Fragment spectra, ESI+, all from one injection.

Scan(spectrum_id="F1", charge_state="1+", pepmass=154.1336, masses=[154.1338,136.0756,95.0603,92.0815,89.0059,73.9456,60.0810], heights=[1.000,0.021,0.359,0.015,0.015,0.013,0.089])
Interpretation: Composition C8H16N3+; not identified further. Observed at 1.5 min.
Assigned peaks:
60.0810 C3H10N+ (loss of C5H6N2)
95.0603 C5H7N2+ (loss of C3H9N)
154.1338 C8H16N3+ (precursor)
Possible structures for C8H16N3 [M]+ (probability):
0.48 2-(1H-imidazol-5-yl)ethyl-trimethylazanium, C[N+](C)(C)CCc1cnc[nH]1
0.52 something else

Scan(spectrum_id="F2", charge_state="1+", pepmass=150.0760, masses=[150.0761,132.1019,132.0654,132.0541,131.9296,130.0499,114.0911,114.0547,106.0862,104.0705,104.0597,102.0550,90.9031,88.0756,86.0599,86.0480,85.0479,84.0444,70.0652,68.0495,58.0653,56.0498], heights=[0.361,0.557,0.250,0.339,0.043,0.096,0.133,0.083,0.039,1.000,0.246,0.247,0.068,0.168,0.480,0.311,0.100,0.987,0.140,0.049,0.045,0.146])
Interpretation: Ion C5H12NO4+, likely [M+H]+ of C5H11NO4; structure open. Observed at 1.6 min.
Assigned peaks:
56.0498 C3H6N+ (loss of C2H6O4)
58.0653 C3H8N+ (loss of C2H4O4)
68.0495 C4H6N+ (loss of CH6O4)
70.0652 C4H8N+ (loss of CH4O4)
84.0444 C4H6NO+ (loss of CH6O3)
86.0599 C4H8NO+ (loss of CH2O2 + H2O)
88.0756 C4H10NO+ (loss of CH2O3)
102.0550 C4H8NO2+ (loss of CH4O2)
104.0705 C4H10NO2+ (loss of CH2O2)
114.0547 C5H8NO2+ (loss of 2 H2O)
132.0654 C5H10NO3+ (loss of H2O)
150.0761 C5H12NO4+ (precursor)
Possible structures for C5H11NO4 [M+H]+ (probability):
0.25 3-hydroxy-2-(2-hydroxyethylamino)propanoic acid, O=C(O)C(CO)NCCO
0.07 2-[[(2R)-1,1-dihydroxypropan-2-yl]amino]acetic acid, CC(NCC(=O)O)C(O)O
0.06 3-hydroxy-2-(hydroxymethylamino)butanoic acid, CC(O)C(NCO)C(=O)O
0.62 something else

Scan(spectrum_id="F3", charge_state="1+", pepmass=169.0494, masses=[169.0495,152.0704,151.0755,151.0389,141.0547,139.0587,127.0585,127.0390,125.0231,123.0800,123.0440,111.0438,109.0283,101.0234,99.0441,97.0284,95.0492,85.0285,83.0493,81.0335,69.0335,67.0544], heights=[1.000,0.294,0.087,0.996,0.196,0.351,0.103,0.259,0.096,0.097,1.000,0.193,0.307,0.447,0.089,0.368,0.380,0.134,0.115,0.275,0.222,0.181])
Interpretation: Composition C8H9O4+; not identified further. Observed at 1.7 min.
Assigned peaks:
67.0544 C5H7+
69.0335 C4H5O+
81.0335 C5H5O+ (loss of C3H4O3)
83.0493 C5H7O+ (loss of C3H2O3)
85.0285 C4H5O2+ (loss of C4H4O2)
95.0492 C6H7O+ (loss of C2H2O3)
97.0284 C5H5O2+ (loss of C3H4O2)
99.0441 C5H7O2+ (loss of C3H2O2)
101.0234 C4H5O3+ (loss of C4H4O)
109.0283 C6H5O2+ (loss of C2H4O2)
111.0438 C6H7O2+ (loss of C2H2O2)
123.0440 C7H7O2+ (loss of CH2O2)
125.0231 C6H5O3+ (loss of C2H4O)
127.0390 C6H7O3+ (loss of C2H2O)
141.0547 C7H9O3+ (loss of CO)
151.0389 C8H7O3+ (loss of H2O)
169.0495 C8H9O4+ (precursor)

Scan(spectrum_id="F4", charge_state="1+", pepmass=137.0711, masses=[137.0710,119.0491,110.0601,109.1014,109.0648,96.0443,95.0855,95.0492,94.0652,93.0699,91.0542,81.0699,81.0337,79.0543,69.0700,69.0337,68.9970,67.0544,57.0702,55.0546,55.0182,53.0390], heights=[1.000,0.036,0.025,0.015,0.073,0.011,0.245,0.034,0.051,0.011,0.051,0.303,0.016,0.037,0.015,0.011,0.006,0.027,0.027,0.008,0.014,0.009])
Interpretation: Composition C7H9N2O+; not identified further. Observed at 1.7 min.
Assigned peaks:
55.0182 C3H3O+ (loss of C4H6N2)
67.0544 C5H7+ (loss of C2H2N2O)
69.0700 C5H9+ (loss of C2N2O)
79.0543 C6H7+ (loss of CH2N2O)
81.0337 C5H5O+ (loss of C2H4N2)
81.0699 C6H9+ (loss of CN2O)
94.0652 C6H8N+ (loss of HNCO)
95.0492 C6H7O+ (loss of CH2N2)
110.0601 C6H8NO+ (loss of HCN)
137.0710 C7H9N2O+ (precursor)

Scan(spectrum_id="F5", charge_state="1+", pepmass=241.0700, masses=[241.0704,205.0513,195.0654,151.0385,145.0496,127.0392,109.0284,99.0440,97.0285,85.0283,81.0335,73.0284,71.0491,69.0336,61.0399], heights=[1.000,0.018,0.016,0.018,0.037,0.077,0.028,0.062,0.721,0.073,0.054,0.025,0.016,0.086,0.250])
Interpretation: Composition C11H13O6+; not identified further. Observed at 1.7 min.
Assigned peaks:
69.0336 C4H5O+
81.0335 C5H5O+
85.0283 C4H5O2+
97.0285 C5H5O2+
99.0440 C5H7O2+
127.0392 C6H7O3+
145.0496 C6H9O4+ (loss of C5H4O2)
241.0704 C11H13O6+ (precursor)

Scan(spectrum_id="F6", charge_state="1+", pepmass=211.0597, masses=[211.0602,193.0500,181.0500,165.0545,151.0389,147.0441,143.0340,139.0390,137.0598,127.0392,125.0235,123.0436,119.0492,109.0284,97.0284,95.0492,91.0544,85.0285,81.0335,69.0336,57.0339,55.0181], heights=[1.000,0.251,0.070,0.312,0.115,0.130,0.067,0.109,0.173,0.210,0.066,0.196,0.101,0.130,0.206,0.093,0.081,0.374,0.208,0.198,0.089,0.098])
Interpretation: Composition C10H11O5+; not identified further. Observed at 1.8 min.
Assigned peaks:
55.0181 C3H3O+
57.0339 C3H5O+
69.0336 C4H5O+
81.0335 C5H5O+
85.0285 C4H5O2+
91.0544 C7H7+
95.0492 C6H7O+
97.0284 C5H5O2+
109.0284 C6H5O2+
119.0492 C8H7O+ (loss of C2H4O4)
123.0436 C7H7O2+ (loss of C3H4O3)
125.0235 C6H5O3+ (loss of C4H6O2)
127.0392 C6H7O3+ (loss of C4H4O2)
137.0598 C8H9O2+ (loss of C2H2O3)
139.0390 C7H7O3+ (loss of C3H4O2)
143.0340 C6H7O4+ (loss of C4H4O)
147.0441 C9H7O2+ (loss of CH2O2 + H2O)
151.0389 C8H7O3+ (loss of C2H4O2)
165.0545 C9H9O3+ (loss of CH2O2)
181.0500 C9H9O4+ (loss of CH2O)
193.0500 C10H9O4+ (loss of H2O)
211.0602 C10H11O5+ (precursor)

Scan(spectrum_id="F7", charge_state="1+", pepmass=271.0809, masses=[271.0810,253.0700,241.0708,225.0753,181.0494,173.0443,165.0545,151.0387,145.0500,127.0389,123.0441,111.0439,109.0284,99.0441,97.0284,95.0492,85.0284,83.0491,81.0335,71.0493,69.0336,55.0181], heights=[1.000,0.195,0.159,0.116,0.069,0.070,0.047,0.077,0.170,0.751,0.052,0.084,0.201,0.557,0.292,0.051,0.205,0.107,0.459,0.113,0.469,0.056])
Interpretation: Composition C12H15O7+; not identified further. Observed at 1.8 min.
Assigned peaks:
55.0181 C3H3O+
69.0336 C4H5O+
71.0493 C4H7O+
81.0335 C5H5O+
83.0491 C5H7O+
85.0284 C4H5O2+
95.0492 C6H7O+
97.0284 C5H5O2+
99.0441 C5H7O2+
109.0284 C6H5O2+
111.0439 C6H7O2+
123.0441 C7H7O2+
127.0389 C6H7O3+
145.0500 C6H9O4+
151.0387 C8H7O3+
165.0545 C9H9O3+
173.0443 C7H9O5+ (loss of C5H6O2)
181.0494 C9H9O4+ (loss of C3H6O3)
225.0753 C11H13O5+ (loss of CH2O2)
241.0708 C11H13O6+ (loss of CH2O)
253.0700 C12H13O6+ (loss of H2O)
271.0810 C12H15O7+ (precursor)

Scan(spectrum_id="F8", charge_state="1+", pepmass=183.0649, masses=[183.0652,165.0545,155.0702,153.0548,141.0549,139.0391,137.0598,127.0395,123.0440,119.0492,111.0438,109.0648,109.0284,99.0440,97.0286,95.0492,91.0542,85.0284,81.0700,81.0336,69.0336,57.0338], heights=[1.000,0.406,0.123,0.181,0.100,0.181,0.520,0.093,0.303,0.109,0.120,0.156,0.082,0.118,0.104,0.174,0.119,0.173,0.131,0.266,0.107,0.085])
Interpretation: Composition C9H11O4+; not identified further. Observed at 1.8 min.
Assigned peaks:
57.0338 C3H5O+
69.0336 C4H5O+
81.0336 C5H5O+
81.0700 C6H9+
85.0284 C4H5O2+ (loss of C5H6O2)
91.0542 C7H7+ (loss of C2H4O4)
95.0492 C6H7O+ (loss of C3H4O3)
97.0286 C5H5O2+ (loss of C4H6O2)
99.0440 C5H7O2+ (loss of C4H4O2)
109.0284 C6H5O2+ (loss of C3H6O2)
109.0648 C7H9O+ (loss of C2H2O3)
111.0438 C6H7O2+ (loss of C3H4O2)
119.0492 C8H7O+ (loss of CH2O2 + H2O)
123.0440 C7H7O2+ (loss of C2H4O2)
127.0395 C6H7O3+ (loss of C3H4O)
137.0598 C8H9O2+ (loss of CH2O2)
139.0391 C7H7O3+ (loss of C2H4O)
141.0549 C7H9O3+ (loss of C2H2O)
153.0548 C8H9O3+ (loss of CH2O)
155.0702 C8H11O3+ (loss of CO)
165.0545 C9H9O3+ (loss of H2O)
183.0652 C9H11O4+ (precursor)

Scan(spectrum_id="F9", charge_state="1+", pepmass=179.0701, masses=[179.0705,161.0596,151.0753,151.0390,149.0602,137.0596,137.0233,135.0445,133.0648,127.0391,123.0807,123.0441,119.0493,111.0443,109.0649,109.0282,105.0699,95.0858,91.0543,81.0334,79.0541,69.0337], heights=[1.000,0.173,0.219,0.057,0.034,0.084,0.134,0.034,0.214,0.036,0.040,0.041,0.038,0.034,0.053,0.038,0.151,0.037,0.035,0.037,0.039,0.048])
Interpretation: Composition C10H11O3+; not identified further. Observed at 1.8 min.
Assigned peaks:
69.0337 C4H5O+
79.0541 C6H7+
81.0334 C5H5O+ (loss of C5H6O2)
91.0543 C7H7+ (loss of C3H4O3)
95.0858 C7H11+ (loss of C3O3)
105.0699 C8H9+ (loss of C2H2O3)
109.0282 C6H5O2+ (loss of C4H6O)
109.0649 C7H9O+ (loss of C3H2O2)
111.0443 C6H7O2+ (loss of C4H4O)
119.0493 C8H7O+ (loss of C2H4O2)
123.0441 C7H7O2+ (loss of C3H4O)
123.0807 C8H11O+ (loss of C2O2)
127.0391 C6H7O3+ (loss of C4H4)
133.0648 C9H9O+ (loss of CH2O2)
135.0445 C8H7O2+ (loss of C2H4O)
137.0233 C7H5O3+ (loss of C3H6)
137.0596 C8H9O2+ (loss of C2H2O)
149.0602 C9H9O2+ (loss of CH2O)
151.0390 C8H7O3+ (loss of C2H4)
151.0753 C9H11O2+ (loss of CO)
161.0596 C10H9O2+ (loss of H2O)
179.0705 C10H11O3+ (precursor)

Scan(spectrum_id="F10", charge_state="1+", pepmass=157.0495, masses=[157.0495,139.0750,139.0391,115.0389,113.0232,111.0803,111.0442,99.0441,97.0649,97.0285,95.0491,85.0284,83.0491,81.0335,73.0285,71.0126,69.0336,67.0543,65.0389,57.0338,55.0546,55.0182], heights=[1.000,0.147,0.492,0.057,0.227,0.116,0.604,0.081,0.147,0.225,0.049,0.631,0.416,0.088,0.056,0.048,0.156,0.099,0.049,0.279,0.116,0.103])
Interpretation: Composition C7H9O4+; not identified further. Observed at 1.8 min.
Assigned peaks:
55.0182 C3H3O+
55.0546 C4H7+
57.0338 C3H5O+
65.0389 C5H5+ (loss of C2H4O4)
67.0543 C5H7+ (loss of C2H2O4)
69.0336 C4H5O+ (loss of C3H4O3)
71.0126 C3H3O2+ (loss of C4H6O2)
73.0285 C3H5O2+ (loss of C4H4O2)
81.0335 C5H5O+ (loss of C2H4O3)
83.0491 C5H7O+ (loss of C2H2O3)
85.0284 C4H5O2+ (loss of C3H4O2)
95.0491 C6H7O+ (loss of CH2O3)
97.0285 C5H5O2+ (loss of C2H4O2)
99.0441 C5H7O2+ (loss of C2H2O2)
111.0442 C6H7O2+ (loss of CH2O2)
113.0232 C5H5O3+ (loss of C2H4O)
115.0389 C5H7O3+ (loss of C2H2O)
139.0391 C7H7O3+ (loss of H2O)
157.0495 C7H9O4+ (precursor)

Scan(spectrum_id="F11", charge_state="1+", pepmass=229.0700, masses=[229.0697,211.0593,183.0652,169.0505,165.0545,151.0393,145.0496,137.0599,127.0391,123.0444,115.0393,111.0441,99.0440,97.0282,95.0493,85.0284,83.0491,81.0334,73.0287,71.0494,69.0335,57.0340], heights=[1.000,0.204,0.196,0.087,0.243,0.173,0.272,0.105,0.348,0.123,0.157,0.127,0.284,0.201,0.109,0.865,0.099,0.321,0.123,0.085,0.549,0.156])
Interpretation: Composition C10H13O6+; not identified further. Observed at 1.8 min.
Assigned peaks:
57.0340 C3H5O+
69.0335 C4H5O+
71.0494 C4H7O+
73.0287 C3H5O2+
81.0334 C5H5O+
83.0491 C5H7O+
85.0284 C4H5O2+
95.0493 C6H7O+
97.0282 C5H5O2+
99.0440 C5H7O2+
111.0441 C6H7O2+
115.0393 C5H7O3+
123.0444 C7H7O2+
127.0391 C6H7O3+
137.0599 C8H9O2+ (loss of C2H4O4)
145.0496 C6H9O4+ (loss of C4H4O2)
151.0393 C8H7O3+ (loss of C2H6O3)
165.0545 C9H9O3+ (loss of CH2O2 + H2O)
169.0505 C8H9O4+ (loss of C2H4O2)
183.0652 C9H11O4+ (loss of CH2O2)
211.0593 C10H11O5+ (loss of H2O)
229.0697 C10H13O6+ (precursor)

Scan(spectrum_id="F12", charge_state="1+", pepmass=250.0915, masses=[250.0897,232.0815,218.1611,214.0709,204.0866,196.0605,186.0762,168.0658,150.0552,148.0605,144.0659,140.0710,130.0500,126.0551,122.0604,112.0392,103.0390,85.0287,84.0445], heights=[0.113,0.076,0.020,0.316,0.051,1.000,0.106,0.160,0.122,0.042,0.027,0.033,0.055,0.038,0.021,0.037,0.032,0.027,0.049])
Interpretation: Ion C9H16NO7+, likely [M+H]+ of C9H15NO7; structure open. Likely class: Carboxylic acids and derivatives. Observed at 1.8 min.
Assigned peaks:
84.0445 C4H6NO+
130.0500 C5H8NO3+
148.0605 C5H10NO4+
150.0552 C8H8NO2+
168.0658 C8H10NO3+ (loss of CH6O4)
186.0762 C8H12NO4+ (loss of CH2O2 + H2O)
196.0605 C9H10NO4+ (loss of 3 H2O)
204.0866 C8H14NO5+ (loss of CH2O2)
214.0709 C9H12NO5+ (loss of 2 H2O)
232.0815 C9H14NO6+ (loss of H2O)
250.0897 C9H16NO7+ (precursor)
Possible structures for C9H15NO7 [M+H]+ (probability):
0.25 CC(O)C(NC(CCC(=O)O)C(=O)O)C(=O)O
0.12 O=C(O)CCC(NCC(O)CC(=O)O)C(=O)O (in silico)
0.04 CC(N=CC1(O)OCC(O)C(O)C1O)C(=O)O
0.59 something else

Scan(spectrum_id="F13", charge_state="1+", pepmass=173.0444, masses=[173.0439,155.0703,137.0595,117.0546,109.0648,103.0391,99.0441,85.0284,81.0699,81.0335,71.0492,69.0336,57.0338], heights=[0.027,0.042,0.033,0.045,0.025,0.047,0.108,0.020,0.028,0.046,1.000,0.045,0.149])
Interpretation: Composition C7H9O5+; not identified further. Observed at 1.8 min.
Assigned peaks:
57.0338 C3H5O+
69.0336 C4H5O+
71.0492 C4H7O+
81.0335 C5H5O+ (loss of C2H4O4)
99.0441 C5H7O2+ (loss of C2H2O3)
103.0391 C4H7O3+ (loss of C3H2O2)
117.0546 C5H9O3+ (loss of C2O2)
173.0439 C7H9O5+ (precursor)

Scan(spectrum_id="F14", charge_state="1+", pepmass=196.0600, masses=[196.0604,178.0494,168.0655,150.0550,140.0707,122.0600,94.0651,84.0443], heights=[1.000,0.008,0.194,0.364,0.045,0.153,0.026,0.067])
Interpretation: Composition C9H10NO4+; not identified further. Observed at 1.8 min.
Assigned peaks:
84.0443 C4H6NO+
94.0651 C6H8N+
122.0600 C7H8NO+ (loss of C2H2O3)
140.0707 C7H10NO2+ (loss of C2O2)
150.0550 C8H8NO2+ (loss of CH2O2)
168.0655 C8H10NO3+ (loss of CO)
196.0604 C9H10NO4+ (precursor)

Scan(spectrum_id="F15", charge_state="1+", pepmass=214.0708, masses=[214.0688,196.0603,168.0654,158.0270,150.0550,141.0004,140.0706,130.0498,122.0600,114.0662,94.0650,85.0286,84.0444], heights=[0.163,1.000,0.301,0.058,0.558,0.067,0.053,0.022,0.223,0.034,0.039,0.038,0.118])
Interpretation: Composition C9H12NO5+; not identified further. Likely class: Carboxylic acids and derivatives. Observed at 1.8 min.
Assigned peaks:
84.0444 C4H6NO+
122.0600 C7H8NO+ (loss of C2H4O4)
140.0706 C7H10NO2+ (loss of C2H2O3)
150.0550 C8H8NO2+ (loss of CH2O2 + H2O)
168.0654 C8H10NO3+ (loss of CH2O2)
196.0603 C9H10NO4+ (loss of H2O)
214.0688 C9H12NO5+ (precursor)

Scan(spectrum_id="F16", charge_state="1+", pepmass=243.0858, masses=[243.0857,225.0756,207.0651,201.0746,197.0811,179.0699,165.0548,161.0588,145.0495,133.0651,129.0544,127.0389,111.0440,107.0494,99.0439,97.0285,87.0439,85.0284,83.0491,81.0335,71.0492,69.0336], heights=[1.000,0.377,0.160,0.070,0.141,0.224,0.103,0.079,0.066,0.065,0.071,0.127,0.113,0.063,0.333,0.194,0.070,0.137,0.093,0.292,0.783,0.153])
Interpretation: Composition C11H15O6+; not identified further. Observed at 1.9 min.
Assigned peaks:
69.0336 C4H5O+
71.0492 C4H7O+
81.0335 C5H5O+
83.0491 C5H7O+
85.0284 C4H5O2+
87.0439 C4H7O2+
97.0285 C5H5O2+
99.0439 C5H7O2+
107.0494 C7H7O+
111.0440 C6H7O2+
127.0389 C6H7O3+
129.0544 C6H9O3+
133.0651 C9H9O+
145.0495 C6H9O4+ (loss of C5H6O2)
161.0588 C10H9O2+ (loss of CH6O4)
165.0548 C9H9O3+ (loss of C2H6O3)
179.0699 C10H11O3+ (loss of CH2O2 + H2O)
197.0811 C10H13O4+ (loss of CH2O2)
207.0651 C11H11O4+ (loss of 2 H2O)
225.0756 C11H13O5+ (loss of H2O)
243.0857 C11H15O6+ (precursor)

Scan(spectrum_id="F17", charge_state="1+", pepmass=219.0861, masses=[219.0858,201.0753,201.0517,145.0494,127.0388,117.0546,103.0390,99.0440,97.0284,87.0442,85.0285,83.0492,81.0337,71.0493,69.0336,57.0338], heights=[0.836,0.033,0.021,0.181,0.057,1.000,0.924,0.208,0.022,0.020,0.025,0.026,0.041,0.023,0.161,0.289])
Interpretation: Ion C9H15O6+, likely [M+H]+ of C9H14O6; structure open. Observed at 1.9 min.
Assigned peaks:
57.0338 C3H5O+
69.0336 C4H5O+
81.0337 C5H5O+
99.0440 C5H7O2+
103.0390 C4H7O3+
117.0546 C5H9O3+
127.0388 C6H7O3+ (loss of C3H8O3)
145.0494 C6H9O4+ (loss of C3H6O2)
219.0858 C9H15O6+ (precursor)

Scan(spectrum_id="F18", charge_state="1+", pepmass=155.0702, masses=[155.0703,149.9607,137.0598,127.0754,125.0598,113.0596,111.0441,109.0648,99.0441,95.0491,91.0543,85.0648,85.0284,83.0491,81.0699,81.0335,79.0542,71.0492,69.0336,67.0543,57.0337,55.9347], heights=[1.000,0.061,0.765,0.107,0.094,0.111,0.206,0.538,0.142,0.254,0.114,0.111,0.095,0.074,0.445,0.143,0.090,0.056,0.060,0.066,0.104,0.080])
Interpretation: Composition C8H11O3+; not identified further. Observed at 1.9 min.
Assigned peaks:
57.0337 C3H5O+ (loss of C5H6O2)
67.0543 C5H7+ (loss of C3H4O3)
69.0336 C4H5O+ (loss of C4H6O2)
71.0492 C4H7O+ (loss of C4H4O2)
79.0542 C6H7+ (loss of C2H4O3)
81.0335 C5H5O+ (loss of C3H6O2)
81.0699 C6H9+ (loss of C2H2O3)
83.0491 C5H7O+ (loss of C3H4O2)
85.0284 C4H5O2+ (loss of C4H6O)
85.0648 C5H9O+ (loss of C3H2O2)
91.0543 C7H7+ (loss of CH2O2 + H2O)
95.0491 C6H7O+ (loss of C2H4O2)
99.0441 C5H7O2+ (loss of C3H4O)
109.0648 C7H9O+ (loss of CH2O2)
111.0441 C6H7O2+ (loss of C2H4O)
113.0596 C6H9O2+ (loss of C2H2O)
125.0598 C7H9O2+ (loss of CH2O)
127.0754 C7H11O2+ (loss of CO)
137.0598 C8H9O2+ (loss of H2O)
155.0703 C8H11O3+ (precursor)

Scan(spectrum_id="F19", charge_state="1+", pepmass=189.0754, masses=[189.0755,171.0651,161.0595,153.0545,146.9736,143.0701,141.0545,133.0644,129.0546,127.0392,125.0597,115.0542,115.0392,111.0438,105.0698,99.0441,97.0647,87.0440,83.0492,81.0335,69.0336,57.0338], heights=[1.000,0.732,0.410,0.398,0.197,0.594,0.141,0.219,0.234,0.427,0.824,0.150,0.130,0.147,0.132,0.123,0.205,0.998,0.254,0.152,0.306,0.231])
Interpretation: Composition C8H13O5+; not identified further. Observed at 1.9 min.
Assigned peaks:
57.0338 C3H5O+
69.0336 C4H5O+
81.0335 C5H5O+
83.0492 C5H7O+
87.0440 C4H7O2+
97.0647 C6H9O+ (loss of C2H4O4)
99.0441 C5H7O2+ (loss of C3H6O3)
111.0438 C6H7O2+ (loss of C2H6O3)
115.0392 C5H7O3+ (loss of C3H6O2)
125.0597 C7H9O2+ (loss of CH2O2 + H2O)
127.0392 C6H7O3+ (loss of C2H6O2)
129.0546 C6H9O3+ (loss of C2H4O2)
141.0545 C7H9O3+ (loss of CH4O2)
143.0701 C7H11O3+ (loss of CH2O2)
153.0545 C8H9O3+ (loss of 2 H2O)
171.0651 C8H11O4+ (loss of H2O)
189.0755 C8H13O5+ (precursor)

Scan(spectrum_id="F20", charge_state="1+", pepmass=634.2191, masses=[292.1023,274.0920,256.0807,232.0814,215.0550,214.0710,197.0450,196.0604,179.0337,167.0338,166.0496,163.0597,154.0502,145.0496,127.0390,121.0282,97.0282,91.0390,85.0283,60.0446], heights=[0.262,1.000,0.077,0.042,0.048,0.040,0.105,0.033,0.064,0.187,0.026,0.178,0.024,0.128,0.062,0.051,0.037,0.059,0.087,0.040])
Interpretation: Glycan 3'-Sialyllactose, CC(=O)NC1C(O)CC(OC2C(O)C(CO)OC(OC3C(CO)OC(O)C(O)C3O)C2O)(C(=O)O)OC1C(O)C(O)CO or a close isomer (C23H39NO19, [M+H]+). Observed at 1.9 min.
Assigned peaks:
85.0283 C4H5O2+
91.0390 C3H7O3+
121.0282 C7H5O2+
127.0390 C6H7O3+
145.0496 C6H9O4+
163.0597 C6H11O5+
167.0338 C8H7O4+
179.0337 C9H7O4+
197.0450 C9H9O5+
215.0550 C9H11O6+
232.0814 C9H14NO6+
256.0807 C11H14NO6+
274.0920 C11H16NO7+
292.1023 C11H18NO8+
Possible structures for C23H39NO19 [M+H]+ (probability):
0.14 Glycan 3'-Sialyllactose, CC(=O)NC1C(O)CC(OC2C(O)C(CO)OC(OC3C(CO)OC(O)C(O)C3O)C2O)(C(=O)O)OC1C(O)C(O)CO
0.07 3'-Sialyllactose, CC(=O)NC1C(O)CC(OC2C(O)C(CO)OC(OC(C(O)CO)C(O)C(O)C=O)C2O)(C(=O)O)OC1C(O)C(O)CO
0.06 Glycan 6'-Sialyllactose, CC(=O)NC1C(O)CC(OCC2OC(OC3C(CO)OC(O)C(O)C3O)C(O)C(O)C2O)(C(=O)O)OC1C(O)C(O)CO
0.03 CC(=O)NC1C(O)CC(OC2C(O)C(CO)OC(OC3C(O)C(O)OC(CO)C3O)C2O)(C(=O)O)OC1C(O)C(O)CO
0.03 CC(=O)NC1C(O)CC(OCC2OC(OC(C(O)CO)C(O)C(O)C=O)C(O)C(O)C2O)(C(=O)O)OC1C(O)C(O)CO
0.67 something else

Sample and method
Source: Homo sapiens
This injection: method: LC-MS/MS positive, data-dependent MS2 setting IE1; material: breast milk
Title: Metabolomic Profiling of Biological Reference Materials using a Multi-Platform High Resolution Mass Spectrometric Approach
Keywords: Metabolomics, Biofluid
Repository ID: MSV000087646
